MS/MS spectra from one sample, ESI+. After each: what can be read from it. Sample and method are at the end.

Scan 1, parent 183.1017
79.055  4 [C6H7+], 81.070  13 [C6H9+], 93.070  22 [C7H9+],
95.050  8 [C6H7O+], 95.086  26 [C7H11+], 97.065  24 [C6H9O+],
99.044  100 [C5H7O2+], 105.070  5 [C8H9+], 109.065  7 [C7H9O+],
109.102  12 [C8H13+], 113.964  10, 119.086  15 [C9H11+],
123.081  46 [C8H11O+], 124.076  8, 125.060  48 [C7H9O2+],
127.075  20 [C7H11O2+], 137.096  40 [C9H13O+], 141.091  12 [C8H13O2+],
147.080  15 [C10H11O+], 155.107  26 [C9H15O2+], 165.091  44 [C10H13O2+],
183.101  44 [C10H15O3+ (precursor)]
What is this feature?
Ion formula C10H15O3+; adduct and structure open. Confidence 1.00. It comes off at 184 s.

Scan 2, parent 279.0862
111.044  52 [C6H7O2+], 120.081  7, 139.075  4 [C8H11O2+],
149.060  8 [C9H9O2+], 151.039  4 [C8H7O3+], 163.075  9 [C10H11O2+],
163.087  8, 177.054  3 [C10H9O3+], 179.034  3 [C9H7O4+],
191.070  23, 193.049  8 [C10H9O4+], 195.065  5 [C10H11O4+],
219.065  74 [C12H11O4+], 221.044  32 [C11H9O5+], 233.080  7,
261.076  25 [C14H13O5+], 279.086  100 [C14H15O6+ (precursor)]
Identity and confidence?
Ion C14H15O6+, likely [M+H]+ of C14H14O6; structure open. Confidence 0.94. It comes off at 187 s.

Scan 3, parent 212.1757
96.056  17 [C4H6N3+], 126.103  4 [C6H12N3+], 138.103  54 [C7H12N3+],
156.113  42 [C7H14N3O+], 194.165  9 [C11H20N3+], 212.176  100 [C11H22N3O+ (precursor)]
What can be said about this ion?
Ion formula C11H22N3O+; adduct and structure open. Confidence 0.98. It comes off at 187 s.

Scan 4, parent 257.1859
152.107  8 [C9H14NO+], 153.091  4 [C9H13O2+], 168.138  6 [C10H18NO+],
178.123  7 [C11H16NO+], 196.133  81 [C11H18NO2+], 239.175  10 [C13H23N2O2+],
257.186  100 [C13H25N2O3+ (precursor)]
Identity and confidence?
Ion C13H25N2O3+, likely [M+H]+ of C13H24N2O3; structure open. Confidence 0.81. It comes off at 190 s.

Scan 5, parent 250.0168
148.021  33 [C8H6NS+], 160.021  13 [C9H6NS+], 164.016  57 [C8H6NOS+],
176.016  25 [C9H6NOS+], 178.032  8 [C9H8NOS+], 188.016  60 [C10H6NOS+],
204.011  100 [C10H6NO2S+], 206.027  11 [C10H8NO2S+], 250.017  6 [C11H8NO4S+ (precursor)]
Which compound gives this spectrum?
Ion formula C11H8NO4S+; adduct and structure open. Confidence 0.97. It comes off at 190 s.
Chance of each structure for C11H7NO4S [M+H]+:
  O=C1OC(c2nc3ccccc3s2)C(O)=C1O (in silico): 0.08
  2-(1,3-benzothiazol-2-yl)but-2-enedioic acid, O=C(O)C=C(C(=O)O)c1nc2ccccc2s1: 0.08
  none of these: 0.84

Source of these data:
Source given for the study: environmental samples
Mass spectrometer: Q Exactive
Preparation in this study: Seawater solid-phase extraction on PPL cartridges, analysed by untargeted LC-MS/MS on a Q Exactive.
Material: coastal sea water DOM
Extract: PPL solid-phase extraction
Data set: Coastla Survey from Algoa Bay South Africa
